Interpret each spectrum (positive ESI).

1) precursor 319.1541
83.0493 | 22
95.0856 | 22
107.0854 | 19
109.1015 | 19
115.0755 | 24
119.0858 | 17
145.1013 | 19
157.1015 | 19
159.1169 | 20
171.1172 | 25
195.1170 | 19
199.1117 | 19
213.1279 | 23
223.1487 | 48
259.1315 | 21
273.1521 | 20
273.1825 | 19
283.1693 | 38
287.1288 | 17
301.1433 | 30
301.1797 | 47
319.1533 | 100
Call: The ion is C18H23O5+. RT 7.9 min.
Peak assignments: 83.0493 C5H7O+ | 95.0856 C7H11+ | 107.0854 C8H11+ | 109.1015 C8H13+ | 115.0755 C6H11O2+ | 119.0858 C9H11+ | 145.1013 C11H13+ | 157.1015 C12H13+ | 159.1169 C12H15+ | 171.1172 C13H15+ | 195.1170 C15H15+ | 199.1117 C14H15O+ | 213.1279 C15H17O+ | 223.1487 C17H19+ (loss of CH4O5) | 287.1288 C17H19O4+ (loss of CH4O) | 301.1433 C18H21O4+ (loss of H2O) | 319.1533 C18H23O5+ precursor

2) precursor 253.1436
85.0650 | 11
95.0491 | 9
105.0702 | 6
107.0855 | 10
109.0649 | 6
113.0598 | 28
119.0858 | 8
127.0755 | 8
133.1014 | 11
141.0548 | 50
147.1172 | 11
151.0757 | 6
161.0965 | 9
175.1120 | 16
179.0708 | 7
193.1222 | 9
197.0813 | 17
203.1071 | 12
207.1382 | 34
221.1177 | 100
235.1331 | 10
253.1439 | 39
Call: Likely formula C14H20O4 ([M+H]+, ion C14H21O4+). RT 7.9 min.
Peak assignments: 85.0650 C5H9O+ | 95.0491 C6H7O+ | 105.0702 C8H9+ | 107.0855 C8H11+ | 109.0649 C7H9O+ | 113.0598 C6H9O2+ | 119.0858 C9H11+ | 127.0755 C7H11O2+ | 133.1014 C10H13+ | 141.0548 C7H9O3+ | 147.1172 C11H15+ | 151.0757 C9H11O2+ | 161.0965 C11H13O+ (loss of C3H8O3) | 175.1120 C12H15O+ (loss of C2H6O3) | 179.0708 C10H11O3+ (loss of C4H10O) | 193.1222 C12H17O2+ (loss of C2H4O2) | 197.0813 C10H13O4+ (loss of C4H8) | 203.1071 C13H15O2+ (loss of CH6O2) | 207.1382 C13H19O2+ (loss of CH2O2) | 221.1177 C13H17O3+ (loss of CH4O) | 235.1331 C14H19O3+ (loss of H2O) | 253.1439 C14H21O4+ precursor

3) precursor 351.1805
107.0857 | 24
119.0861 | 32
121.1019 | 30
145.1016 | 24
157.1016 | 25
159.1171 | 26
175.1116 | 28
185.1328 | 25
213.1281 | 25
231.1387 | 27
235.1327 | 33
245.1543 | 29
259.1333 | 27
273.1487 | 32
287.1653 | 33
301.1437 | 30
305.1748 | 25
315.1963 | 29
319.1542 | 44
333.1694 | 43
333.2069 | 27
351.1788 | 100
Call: Likely formula C19H26O6 ([M+H]+, ion C19H27O6+). RT 7.9 min.
Peak assignments: 107.0857 C8H11+ | 119.0861 C9H11+ | 121.1019 C9H13+ | 145.1016 C11H13+ | 157.1016 C12H13+ | 159.1171 C12H15+ | 175.1116 C12H15O+ | 185.1328 C14H17+ | 213.1281 C15H17O+ | 231.1387 C15H19O2+ | 235.1327 C14H19O3+ | 245.1543 C16H21O2+ | 259.1333 C16H19O3+ (loss of C3H8O3) | 273.1487 C17H21O3+ (loss of C2H6O3) | 287.1653 C18H23O3+ (loss of CH2O2 + H2O) | 301.1437 C18H21O4+ (loss of CH6O2) | 305.1748 C18H25O4+ (loss of CH2O2) | 319.1542 C18H23O5+ (loss of CH4O) | 333.1694 C19H25O5+ (loss of H2O) | 351.1788 C19H27O6+ precursor

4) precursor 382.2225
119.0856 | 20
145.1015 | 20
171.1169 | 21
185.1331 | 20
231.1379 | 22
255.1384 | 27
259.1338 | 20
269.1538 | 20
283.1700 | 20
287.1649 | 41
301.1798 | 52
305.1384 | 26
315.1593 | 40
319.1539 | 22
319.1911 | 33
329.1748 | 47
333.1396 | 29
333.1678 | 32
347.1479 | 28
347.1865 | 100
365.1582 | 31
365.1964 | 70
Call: Likely formula C20H28O6 ([M+NH4]+, ion C20H32NO6+). RT 7.9 min.
Peak assignments: 119.0856 C9H11+ | 145.1015 C11H13+ | 171.1169 C13H15+ | 185.1331 C14H17+ | 231.1379 C15H19O2+ | 255.1384 C17H19O2+ | 269.1538 C18H21O2+ | 283.1700 C19H23O2+ (loss of CH9NO4) | 287.1649 C18H23O3+ (loss of C2H9NO3) | 301.1798 C19H25O3+ (loss of CH7NO3) | 305.1384 C17H21O5+ (loss of C3H11NO) | 315.1593 C19H23O4+ (loss of CH9NO2) | 319.1539 C18H23O5+ (loss of C2H9NO) | 319.1911 C19H27O4+ (loss of CH5NO2) | 329.1748 C20H25O4+ (loss of 2 H2O + NH3) | 347.1865 C20H27O5+ (loss of H2O + NH3) | 365.1964 C20H29O6+ (loss of NH3)

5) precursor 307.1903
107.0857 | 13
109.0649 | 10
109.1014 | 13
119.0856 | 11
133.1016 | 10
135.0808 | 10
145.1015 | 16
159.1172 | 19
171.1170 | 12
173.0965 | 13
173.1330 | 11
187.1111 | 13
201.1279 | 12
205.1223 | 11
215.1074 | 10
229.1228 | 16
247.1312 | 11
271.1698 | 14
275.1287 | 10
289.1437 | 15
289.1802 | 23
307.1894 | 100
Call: The ion is C18H27O4+. RT 7.9 min.
Peak assignments: 107.0857 C8H11+ | 109.0649 C7H9O+ | 109.1014 C8H13+ | 119.0856 C9H11+ | 133.1016 C10H13+ | 135.0808 C9H11O+ | 145.1015 C11H13+ | 159.1172 C12H15+ | 171.1170 C13H15+ | 173.0965 C12H13O+ | 173.1330 C13H17+ | 187.1111 C13H15O+ | 201.1279 C14H17O+ | 205.1223 C13H17O2+ | 229.1228 C15H17O2+ (loss of C3H10O2) | 271.1698 C18H23O2+ (loss of 2 H2O) | 289.1802 C18H25O3+ (loss of H2O) | 307.1894 C18H27O4+ precursor

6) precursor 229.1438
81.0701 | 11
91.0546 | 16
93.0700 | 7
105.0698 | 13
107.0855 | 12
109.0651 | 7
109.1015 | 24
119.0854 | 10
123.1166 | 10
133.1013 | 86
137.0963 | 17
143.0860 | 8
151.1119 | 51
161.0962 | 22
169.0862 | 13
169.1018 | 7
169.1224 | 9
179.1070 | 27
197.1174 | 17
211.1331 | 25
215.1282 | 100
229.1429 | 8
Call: Likely formula C12H20O4 ([M+H]+, ion C12H21O4+). RT 8.0 min.
Peak assignments: 81.0701 C6H9+ | 91.0546 C7H7+ | 93.0700 C7H9+ | 105.0698 C8H9+ | 107.0855 C8H11+ | 109.0651 C7H9O+ | 109.1015 C8H13+ | 119.0854 C9H11+ | 123.1166 C9H15+ | 133.1013 C10H13+ (loss of C2H8O4) | 137.0963 C9H13O+ (loss of C3H8O3) | 143.0860 C11H11+ (loss of CH10O4) | 151.1119 C10H15O+ (loss of C2H6O3) | 161.0962 C11H13O+ (loss of CH8O3) | 169.0862 C9H13O3+ (loss of C3H8O) | 169.1224 C10H17O2+ (loss of C2H4O2) | 179.1070 C11H15O2+ (loss of CH6O2) | 197.1174 C11H17O3+ (loss of CH4O) | 211.1331 C12H19O3+ (loss of H2O) | 215.1282 C11H19O4+ (loss of CH2) | 229.1429 C12H21O4+ precursor

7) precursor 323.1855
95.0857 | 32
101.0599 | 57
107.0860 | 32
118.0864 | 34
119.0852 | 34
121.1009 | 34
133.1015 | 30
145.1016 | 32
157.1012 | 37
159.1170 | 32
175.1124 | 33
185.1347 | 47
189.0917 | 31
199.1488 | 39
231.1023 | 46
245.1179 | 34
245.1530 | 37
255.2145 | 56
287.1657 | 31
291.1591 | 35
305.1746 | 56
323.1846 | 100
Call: The ion is C18H27O5+. RT 8.0 min.
Peak assignments: 95.0857 C7H11+ | 101.0599 C5H9O2+ | 107.0860 C8H11+ | 119.0852 C9H11+ | 121.1009 C9H13+ | 133.1015 C10H13+ | 145.1016 C11H13+ | 157.1012 C12H13+ | 159.1170 C12H15+ | 175.1124 C12H15O+ | 189.0917 C12H13O2+ | 199.1488 C15H19+ | 245.1179 C15H17O3+ (loss of C3H10O2) | 245.1530 C16H21O2+ (loss of C2H6O3) | 287.1657 C18H23O3+ (loss of 2 H2O) | 291.1591 C17H23O4+ (loss of CH4O) | 305.1746 C18H25O4+ (loss of H2O) | 323.1846 C18H27O5+ precursor

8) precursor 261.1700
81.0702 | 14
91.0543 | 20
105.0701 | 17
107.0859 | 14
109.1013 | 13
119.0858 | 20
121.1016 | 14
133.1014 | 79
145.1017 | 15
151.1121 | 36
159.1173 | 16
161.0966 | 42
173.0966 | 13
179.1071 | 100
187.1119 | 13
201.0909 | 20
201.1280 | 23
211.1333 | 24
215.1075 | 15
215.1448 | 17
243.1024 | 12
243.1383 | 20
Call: Likely formula C13H24O5 ([M+H]+, ion C13H25O5+). RT 8.0 min.
Peak assignments: 81.0702 C6H9+ | 91.0543 C7H7+ | 105.0701 C8H9+ | 107.0859 C8H11+ | 109.1013 C8H13+ | 119.0858 C9H11+ | 121.1016 C9H13+ | 133.1014 C10H13+ | 145.1017 C11H13+ | 151.1121 C10H15O+ | 159.1173 C12H15+ | 161.0966 C11H13O+ | 173.0966 C12H13O+ (loss of CH12O4) | 179.1071 C11H15O2+ (loss of C2H10O3) | 211.1333 C12H19O3+ (loss of CH6O2)

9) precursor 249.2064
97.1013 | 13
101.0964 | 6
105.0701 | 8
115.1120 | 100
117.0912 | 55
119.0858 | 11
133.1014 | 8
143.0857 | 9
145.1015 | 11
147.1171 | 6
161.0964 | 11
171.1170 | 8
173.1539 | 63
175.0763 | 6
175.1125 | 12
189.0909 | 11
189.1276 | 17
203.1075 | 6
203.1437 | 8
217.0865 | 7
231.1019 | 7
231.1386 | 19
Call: Likely formula C13H28O4 ([M+H]+, ion C13H29O4+). Likely class: Organooxygen compounds. RT 8.1 min.
Peak assignments: 97.1013 C7H13+ | 101.0964 C6H13O+ | 105.0701 C8H9+ | 115.1120 C7H15O+ | 117.0912 C6H13O2+ | 119.0858 C9H11+ | 133.1014 C10H13+ | 147.1171 C11H15+ | 173.1539 C10H21O2+ (loss of C3H8O2)

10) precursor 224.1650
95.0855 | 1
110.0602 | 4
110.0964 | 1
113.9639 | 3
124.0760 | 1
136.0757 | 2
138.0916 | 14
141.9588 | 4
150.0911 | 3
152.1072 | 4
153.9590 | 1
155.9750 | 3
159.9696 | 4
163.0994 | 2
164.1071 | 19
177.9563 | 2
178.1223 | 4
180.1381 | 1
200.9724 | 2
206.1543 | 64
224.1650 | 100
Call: Likely formula C13H21NO2 ([M+H]+, ion C13H22NO2+). RT 8.2 min.
Peak assignments: 110.0602 C6H8NO+ | 138.0916 C8H12NO+ (loss of C5H10O) | 150.0911 C9H12NO+ (loss of C4H10O) | 152.1072 C9H14NO+ (loss of C4H8O) | 164.1071 C10H14NO+ (loss of C3H8O) | 178.1223 C11H16NO+ (loss of C2H6O) | 206.1543 C13H20NO+ (loss of H2O) | 224.1650 C13H22NO2+ precursor

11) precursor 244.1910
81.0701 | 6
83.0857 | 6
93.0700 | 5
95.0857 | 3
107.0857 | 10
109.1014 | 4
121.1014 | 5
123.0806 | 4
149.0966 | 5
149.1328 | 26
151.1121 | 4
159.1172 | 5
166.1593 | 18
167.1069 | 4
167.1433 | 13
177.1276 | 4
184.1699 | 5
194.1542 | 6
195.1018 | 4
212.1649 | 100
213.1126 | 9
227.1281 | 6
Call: Likely formula C13H25NO3 ([M+H]+, ion C13H26NO3+). Likely class: Fatty Acyls. RT 8.3 min.
Peak assignments: 81.0701 C6H9+ | 83.0857 C6H11+ | 93.0700 C7H9+ | 107.0857 C8H11+ | 121.1014 C9H13+ | 149.0966 C10H13O+ (loss of C3H13NO2) | 149.1328 C11H17+ (loss of C2H9NO3) | 151.1121 C10H15O+ (loss of C3H11NO2) | 159.1172 C12H15+ (loss of CH11NO3) | 166.1593 C11H20N+ (loss of C2H6O3) | 167.1069 C10H15O2+ (loss of C3H11NO) | 167.1433 C11H19O+ (loss of C2H7NO2) | 184.1699 C11H22NO+ (loss of C2H4O2) | 194.1542 C12H20NO+ (loss of CH6O2) | 212.1649 C12H22NO2+ (loss of CH4O)

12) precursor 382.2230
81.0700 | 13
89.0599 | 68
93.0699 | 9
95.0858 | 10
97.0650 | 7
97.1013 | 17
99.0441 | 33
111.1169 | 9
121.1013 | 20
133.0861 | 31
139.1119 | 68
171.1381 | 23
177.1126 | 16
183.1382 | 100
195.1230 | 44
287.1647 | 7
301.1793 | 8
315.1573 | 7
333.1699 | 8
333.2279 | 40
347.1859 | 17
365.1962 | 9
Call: Likely formula C20H28O6 ([M+NH4]+, ion C20H32NO6+). RT 8.3 min.
Peak assignments: 81.0700 C6H9+ | 89.0599 C4H9O2+ | 93.0699 C7H9+ | 95.0858 C7H11+ | 97.0650 C6H9O+ | 97.1013 C7H13+ | 99.0441 C5H7O2+ | 111.1169 C8H15+ | 121.1013 C9H13+ | 133.0861 C6H13O3+ | 139.1119 C9H15O+ | 171.1381 C10H19O2+ | 177.1126 C8H17O4+ | 183.1382 C11H19O2+ | 195.1230 C8H19O5+ | 287.1647 C18H23O3+ (loss of C2H9NO3) | 301.1793 C19H25O3+ (loss of CH7NO3) | 333.1699 C19H25O5+ (loss of CH7NO) | 347.1859 C20H27O5+ (loss of H2O + NH3) | 365.1962 C20H29O6+ (loss of NH3)

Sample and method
Source given for the study: environmental samples
MS platform: Q Exactive
Preparation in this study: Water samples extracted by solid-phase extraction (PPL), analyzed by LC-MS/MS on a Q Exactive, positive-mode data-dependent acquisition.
Material: reef seawater dissolved organic matter (PPL extract)
Extract: solid-phase extraction (PPL)
Setting: coral reef, Moorea
Dataset: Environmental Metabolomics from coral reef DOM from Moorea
